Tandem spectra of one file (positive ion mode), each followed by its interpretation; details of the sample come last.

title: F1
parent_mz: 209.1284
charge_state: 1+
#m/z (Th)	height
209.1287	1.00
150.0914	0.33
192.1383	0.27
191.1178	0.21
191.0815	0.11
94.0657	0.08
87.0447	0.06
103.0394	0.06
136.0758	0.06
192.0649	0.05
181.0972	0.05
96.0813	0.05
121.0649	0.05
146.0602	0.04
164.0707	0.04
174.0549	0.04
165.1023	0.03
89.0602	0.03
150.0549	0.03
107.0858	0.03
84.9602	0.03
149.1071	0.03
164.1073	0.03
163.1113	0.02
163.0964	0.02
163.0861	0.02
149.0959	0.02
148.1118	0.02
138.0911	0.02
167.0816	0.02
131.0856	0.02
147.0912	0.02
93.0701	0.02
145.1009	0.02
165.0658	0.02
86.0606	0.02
The ion is C11H17N2O2+. tR 1.6 min.
Peak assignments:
209.1287 C11H17N2O2+ (precursor)
191.1178 C11H15N2O+ loss of H2O
181.0972 C9H13N2O2+ loss of C2H4
167.0816 C8H11N2O2+ loss of C3H6
165.1023 C9H13N2O+ loss of C2H4O
165.0658 C8H9N2O2+ loss of C3H8
164.1073 C10H14NO+ loss of CH3NO
164.0707 C9H10NO2+ loss of C2H7N
163.0861 C9H11N2O+ loss of C2H6O
150.0914 C9H12NO+ loss of C2H5NO
150.0549 C8H8NO2+ loss of C3H9N
149.1071 C9H13N2+ loss of C2H4O2
149.0959 C10H13O+ loss of CH4N2O
148.1118 C10H14N+ loss of CH3NO2
147.0912 C9H11N2+ loss of C2H6O2
146.0602 C9H8NO+ loss of C2H9NO
138.0911 C8H12NO+ loss of C3H5NO
136.0758 C8H10NO+ loss of C3H7NO
131.0856 C10H11+ loss of CH6N2O2
121.0649 C8H9O+ loss of C3H8N2O
107.0858 C8H11+
96.0813 C6H10N+
94.0657 C6H8N+
93.0701 C7H9+
87.0447 C4H7O2+
86.0606 C4H8NO+

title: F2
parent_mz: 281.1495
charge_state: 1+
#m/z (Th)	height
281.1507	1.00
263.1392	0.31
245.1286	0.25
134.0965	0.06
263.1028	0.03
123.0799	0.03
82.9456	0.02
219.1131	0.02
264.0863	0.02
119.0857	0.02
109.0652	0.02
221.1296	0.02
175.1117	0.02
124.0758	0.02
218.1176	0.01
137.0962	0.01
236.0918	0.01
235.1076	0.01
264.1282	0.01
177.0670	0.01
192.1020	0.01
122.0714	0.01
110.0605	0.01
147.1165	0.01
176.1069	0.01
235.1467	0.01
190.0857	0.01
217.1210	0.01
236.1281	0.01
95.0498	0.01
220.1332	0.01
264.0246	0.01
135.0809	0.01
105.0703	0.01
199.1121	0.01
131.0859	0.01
The ion is C14H21N2O4+. tR 1.6 min.
Peak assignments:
281.1507 C14H21N2O4+ (precursor)
263.1392 C14H19N2O3+ loss of H2O
245.1286 C14H17N2O2+ loss of 2 H2O
236.0918 C12H14NO4+ loss of C2H7N
235.1076 C12H15N2O3+ loss of C2H6O
221.1296 C12H17N2O2+ loss of C2H4O2
219.1131 C12H15N2O2+ loss of C2H6O2
218.1176 C13H16NO2+ loss of CH5NO2
177.0670 C9H9N2O2+
175.1117 C12H15O+
137.0962 C9H13O+
134.0965 C9H12N+
124.0758 C7H10NO+
119.0857 C9H11+
109.0652 C7H9O+
Possible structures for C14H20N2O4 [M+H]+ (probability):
NCCCC(NC(Cc1ccccc1)C(=O)O)C(=O)O 0.15
2,5-bis(propylamino)terephthalic acid, CCCNc1cc(C(=O)O)c(NCCC)cc1C(=O)O 0.09
none of these 0.76

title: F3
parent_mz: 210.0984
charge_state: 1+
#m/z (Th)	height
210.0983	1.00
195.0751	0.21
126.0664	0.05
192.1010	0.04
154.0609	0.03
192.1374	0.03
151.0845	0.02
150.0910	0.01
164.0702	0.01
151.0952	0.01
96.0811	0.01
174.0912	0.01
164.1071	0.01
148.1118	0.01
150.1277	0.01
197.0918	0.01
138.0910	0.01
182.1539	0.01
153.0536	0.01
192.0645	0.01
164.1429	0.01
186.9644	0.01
Ion C8H12N5O2+, likely [M+H]+ of C8H11N5O2; structure open. Likely class: Imidazopyrimidines. tR 1.6 min.
Peak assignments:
210.0983 C8H12N5O2+ (precursor)
195.0751 C7H9N5O2+•
154.0609 C6H8N3O2+ loss of C2H4N2
126.0664 C5H8N3O+ loss of C3H4N2O
Possible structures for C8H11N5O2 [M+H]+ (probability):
8-hydroxy-6-imino-1,3,9-trimethylpurin-2-one, Cn1c(=N)c2nc(O)n(C)c2n(C)c1=O 0.08
2-amino-6-methoxy-7,9-dimethylpurin-8-one, COc1nc(N)nc2c1n(C)c(=O)n2C 0.06
8-Aminocaffeine, Cn1c(=O)c2c(nc(N)n2C)n(C)c1=O 0.04
Cn1c(=O)c2c(nc(O)n2C)n(C)c1=N (in silico) 0.03
none of these 0.79

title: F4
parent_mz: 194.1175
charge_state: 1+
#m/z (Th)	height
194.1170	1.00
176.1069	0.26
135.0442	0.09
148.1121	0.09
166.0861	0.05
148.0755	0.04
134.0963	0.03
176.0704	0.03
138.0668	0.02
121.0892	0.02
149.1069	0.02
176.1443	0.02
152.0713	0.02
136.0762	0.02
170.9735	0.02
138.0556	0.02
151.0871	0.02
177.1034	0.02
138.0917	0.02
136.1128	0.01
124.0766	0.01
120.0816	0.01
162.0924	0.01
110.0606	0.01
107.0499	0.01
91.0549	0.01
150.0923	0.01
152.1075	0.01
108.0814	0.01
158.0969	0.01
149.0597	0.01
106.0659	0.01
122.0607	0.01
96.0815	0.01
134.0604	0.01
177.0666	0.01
Ion C11H16NO2+, likely [M+H]+ of C11H15NO2; structure open. tR 1.6 min.
Peak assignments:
194.1170 C11H16NO2+ (precursor)
176.1069 C11H14NO+ loss of H2O
166.0861 C9H12NO2+ loss of C2H4
162.0924 C10H12NO+ loss of CH4O
152.0713 C8H10NO2+ loss of C3H6
150.0923 C9H12NO+ loss of C2H4O
148.1121 C10H14N+ loss of CH2O2
148.0755 C9H10NO+ loss of C2H6O
138.0917 C8H12NO+ loss of C3H4O
138.0556 C7H8NO2+ loss of C4H8
136.1128 C9H14N+ loss of C2H2O2
136.0762 C8H10NO+ loss of C3H6O
135.0442 C8H7O2+ loss of C3H9N
134.0963 C9H12N+ loss of C2H4O2
124.0766 C7H10NO+ loss of C4H6O
120.0816 C8H10N+ loss of C3H6O2
110.0606 C6H8NO+ loss of C5H8O
107.0499 C7H7O+ loss of C4H9NO
91.0549 C7H7+

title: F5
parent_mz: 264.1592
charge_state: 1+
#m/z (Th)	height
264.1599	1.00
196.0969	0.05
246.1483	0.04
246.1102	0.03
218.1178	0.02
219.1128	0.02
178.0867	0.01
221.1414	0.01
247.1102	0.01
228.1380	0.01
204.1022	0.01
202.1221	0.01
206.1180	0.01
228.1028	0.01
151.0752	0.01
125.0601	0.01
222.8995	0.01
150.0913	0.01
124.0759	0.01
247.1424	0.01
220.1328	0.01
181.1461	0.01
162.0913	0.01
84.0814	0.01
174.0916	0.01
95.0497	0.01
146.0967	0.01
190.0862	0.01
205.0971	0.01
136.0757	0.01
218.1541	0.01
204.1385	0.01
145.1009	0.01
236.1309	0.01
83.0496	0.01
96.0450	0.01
The ion is C15H22NO3+. tR 1.6 min.
Peak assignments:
264.1599 C15H22NO3+ (precursor)
228.1380 C15H18NO+ loss of 2 H2O
220.1328 C13H18NO2+ loss of C2H4O
218.1541 C14H20NO+ loss of CH2O2
218.1178 C13H16NO2+ loss of C2H6O
206.1180 C12H16NO2+ loss of C3H6O
204.1385 C13H18NO+ loss of C2H4O2
204.1022 C12H14NO2+ loss of C3H8O
202.1221 C13H16NO+ loss of C2H6O2
196.0969 C10H14NO3+ loss of C5H8
190.0862 C11H12NO2+ loss of C4H10O
178.0867 C10H12NO2+ loss of C5H10O
174.0916 C11H12NO+ loss of C4H10O2
162.0913 C10H12NO+
151.0752 C9H11O2+
150.0913 C9H12NO+
146.0967 C10H12N+
145.1009 C11H13+
136.0757 C8H10NO+
125.0601 C7H9O2+
124.0759 C7H10NO+
96.0450 C5H6NO+
95.0497 C6H7O+
84.0814 C5H10N+
83.0496 C5H7O+

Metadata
Source given for the study: environmental samples
Mass spectrometer: Q Exactive
This injection: time: 20 h; setting: coastal seawater pier; storage ph: 7; treatment: xenobiotic mix spike; material: seawater extracted on PPL resin; dose: 10 ng
Project: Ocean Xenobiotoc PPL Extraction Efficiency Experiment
